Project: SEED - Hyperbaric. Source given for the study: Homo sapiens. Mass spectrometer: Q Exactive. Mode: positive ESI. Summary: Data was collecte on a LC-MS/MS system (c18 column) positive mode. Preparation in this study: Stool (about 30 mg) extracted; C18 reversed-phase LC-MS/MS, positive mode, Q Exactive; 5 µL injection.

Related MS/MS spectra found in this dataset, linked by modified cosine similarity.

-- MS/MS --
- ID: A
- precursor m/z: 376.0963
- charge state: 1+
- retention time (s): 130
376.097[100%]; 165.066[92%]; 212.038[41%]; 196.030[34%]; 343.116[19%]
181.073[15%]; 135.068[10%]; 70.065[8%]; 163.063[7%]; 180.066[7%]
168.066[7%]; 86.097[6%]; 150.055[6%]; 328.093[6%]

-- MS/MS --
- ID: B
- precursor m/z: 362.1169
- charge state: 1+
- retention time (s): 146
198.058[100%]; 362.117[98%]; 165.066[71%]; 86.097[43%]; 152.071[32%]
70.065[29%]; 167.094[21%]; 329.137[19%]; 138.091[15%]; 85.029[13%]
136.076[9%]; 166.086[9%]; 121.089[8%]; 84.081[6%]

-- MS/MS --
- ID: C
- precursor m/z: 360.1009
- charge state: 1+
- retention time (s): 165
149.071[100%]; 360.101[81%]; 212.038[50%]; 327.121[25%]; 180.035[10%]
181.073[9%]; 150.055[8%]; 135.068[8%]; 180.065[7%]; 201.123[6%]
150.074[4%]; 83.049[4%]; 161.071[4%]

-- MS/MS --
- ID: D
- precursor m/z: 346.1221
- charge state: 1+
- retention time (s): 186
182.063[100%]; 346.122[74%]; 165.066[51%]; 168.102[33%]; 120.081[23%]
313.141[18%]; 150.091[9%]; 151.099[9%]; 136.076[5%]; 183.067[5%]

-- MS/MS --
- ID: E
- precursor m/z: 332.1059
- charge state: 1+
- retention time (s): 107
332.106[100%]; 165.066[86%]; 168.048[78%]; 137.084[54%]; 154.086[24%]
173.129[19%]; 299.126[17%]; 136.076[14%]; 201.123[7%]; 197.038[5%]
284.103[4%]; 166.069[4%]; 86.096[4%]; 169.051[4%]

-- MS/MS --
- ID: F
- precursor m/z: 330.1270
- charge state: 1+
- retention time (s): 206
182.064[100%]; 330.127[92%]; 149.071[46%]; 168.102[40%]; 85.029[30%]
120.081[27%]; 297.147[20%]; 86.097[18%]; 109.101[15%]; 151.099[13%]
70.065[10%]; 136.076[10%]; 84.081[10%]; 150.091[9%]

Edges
C to A: +15.995, +O
E to A: +43.990, +CO2
B to A: +13.979, +O -H2
E to D: +14.016, +CH2
F to D: +15.995, +O

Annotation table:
C: C17H17N3O4S, seen as [M+H]+. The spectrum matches Omeprazole sulfide 5-carboxylic acid, COc1ccc2[nH]c(SCc3ncc(C(=O)O)c(OC)c3C)nc2c1 (MSI level 2). A positional isomer or stereoisomer could give the same spectrum.
A: Ion C17H18N3O5S+, likely [M+H]+ of C17H17N3O5S; structure open.
E: Ion C16H18N3O3S+, likely [M+H]+ of C16H17N3O3S; structure open.
B: Ion C17H20N3O4S+, likely [M+H]+ of C17H19N3O4S; structure open.
D: Composition C17H20N3O3S+; not identified further.
F: [M+H]+ of C17H19N3O2S. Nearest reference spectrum Ufiprazole, COc1ccc2[nH]c(SCc3ncc(C)c(OC)c3C)nc2c1; the fit is partial, so an isomer is as likely.
